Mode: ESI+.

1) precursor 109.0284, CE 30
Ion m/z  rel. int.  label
109.0284  0.14  C6H5O2+ (precursor)
97.9912  0.02
90.9031  0.04
83.0856  0.03
82.0369  0.02
81.0697  0.02
81.0335  1.00  C5H5O+ (CO lost)
67.9350  0.02
67.0543  0.05
53.0387  0.11  C4H5+ (C2O2 lost)
Annotation: Composition C6H5O2+; not identified further. tR 7 s.
Candidates, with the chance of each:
1,4-benzoquinone, O=C1C=CC(=O)C=C1 as [M+H]+ (0.27)
5-Hydroxymethyl-2-furancarboxaldehyde, O=Cc1ccc(CO)o1 as [M+H-H2O]+ (0.10)
1,2-Benzoquinone, O=C1C=CC=CC1=O as [M+H]+ (0.06)
something else (0.57)

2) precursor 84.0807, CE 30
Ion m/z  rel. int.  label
84.0808  0.28  C5H10N+ (precursor)
59.0491  0.02
55.0543  0.15  C4H7+ (CH3N lost)
43.0543  0.08  C3H7+ (C2H3N lost)
42.0339  1.00  C2H4N+ (C3H6 lost)
41.0386  0.04  C3H5+ (C2H5N lost)
Annotation: Composition C5H10N+; not identified further. Likely class: Organonitrogen compounds. tR 10 s.

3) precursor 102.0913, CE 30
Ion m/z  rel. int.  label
102.0913  1.00  C5H12NO+ (precursor)
86.0965  0.05
85.0648  0.10  C5H9O+ (NH3 lost)
85.0285  0.04
84.0808  0.52  C5H10N+ (H2O lost)
60.0444  0.25  C2H6NO+ (C3H6 lost)
58.0652  0.18  C3H8N+ (C2H4O lost)
57.0699  0.10  C4H9+ (CH3NO lost)
56.0496  0.03  C3H6N+ (C2H6O lost)
43.0179  0.02  C2H3O+ (C3H9N lost)
Annotation: Composition C5H12NO+; not identified further. tR 11 s.

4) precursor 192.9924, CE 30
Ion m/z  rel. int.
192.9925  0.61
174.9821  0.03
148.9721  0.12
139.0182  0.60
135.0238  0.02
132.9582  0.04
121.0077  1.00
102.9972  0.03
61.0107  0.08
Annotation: Unassigned. tR 12 s.

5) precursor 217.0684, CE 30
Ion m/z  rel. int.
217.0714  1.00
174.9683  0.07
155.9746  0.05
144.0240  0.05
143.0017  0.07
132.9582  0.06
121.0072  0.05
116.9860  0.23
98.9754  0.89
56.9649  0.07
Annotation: Not annotated. tR 13 s.

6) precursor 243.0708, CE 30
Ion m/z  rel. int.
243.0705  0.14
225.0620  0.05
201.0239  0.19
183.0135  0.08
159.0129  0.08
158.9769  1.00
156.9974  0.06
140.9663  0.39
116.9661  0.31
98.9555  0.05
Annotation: Unassigned. tR 16 s.

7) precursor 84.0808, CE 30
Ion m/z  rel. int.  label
84.0808  0.24  C5H10N+ (precursor)
59.0492  0.03
55.0543  0.12  C4H7+ (CH3N lost)
43.0543  0.07  C3H7+ (C2H3N lost)
42.0339  1.00  C2H4N+ (C3H6 lost)
41.0387  0.04  C3H5+ (C2H5N lost)
Annotation: Composition C5H10N+; not identified further. Likely class: Organonitrogen compounds. tR 17 s.

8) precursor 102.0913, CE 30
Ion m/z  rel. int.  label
102.0913  1.00  C5H12NO+ (precursor)
86.0964  0.04
85.0648  0.09  C5H9O+ (NH3 lost)
85.0284  0.04
84.0808  0.42  C5H10N+ (H2O lost)
83.0855  0.02
60.0444  0.33  C2H6NO+ (C3H6 lost)
58.0652  0.16  C3H8N+ (C2H4O lost)
57.0699  0.08  C4H9+ (CH3NO lost)
43.0179  0.03  C2H3O+ (C3H9N lost)
Annotation: Composition C5H12NO+; not identified further. tR 17 s.

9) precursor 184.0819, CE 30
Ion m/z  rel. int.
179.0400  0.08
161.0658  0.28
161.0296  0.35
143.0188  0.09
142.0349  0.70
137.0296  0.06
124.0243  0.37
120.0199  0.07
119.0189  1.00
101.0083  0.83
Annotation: No confident match or formula. tR 18 s.

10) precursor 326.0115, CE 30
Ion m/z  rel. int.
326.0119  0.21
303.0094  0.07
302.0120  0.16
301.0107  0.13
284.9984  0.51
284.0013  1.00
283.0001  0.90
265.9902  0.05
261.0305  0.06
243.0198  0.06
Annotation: Not annotated. tR 20 s.

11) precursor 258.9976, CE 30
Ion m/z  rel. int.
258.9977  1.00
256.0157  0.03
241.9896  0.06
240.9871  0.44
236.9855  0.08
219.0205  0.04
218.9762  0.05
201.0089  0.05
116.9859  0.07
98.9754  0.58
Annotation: No confident match or formula. tR 21 s.

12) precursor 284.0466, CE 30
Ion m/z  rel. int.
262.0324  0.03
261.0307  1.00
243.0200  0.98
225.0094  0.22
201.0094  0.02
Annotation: Unknown. tR 21 s.

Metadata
Organism: Medicago sativa (alfalfa silage)
Instrument: Thermo Orbitrap Exploris 120
Method: positive mode
Material: alfalfa silage
Treatment: no inoculation (water spray control)
This injection: factor: No inoculation; chromatography: Reversed phase; Phenomenex Kinetex HILIC (50 x 2.1 mm, 2.6 μm); sample source: CK Silage
Data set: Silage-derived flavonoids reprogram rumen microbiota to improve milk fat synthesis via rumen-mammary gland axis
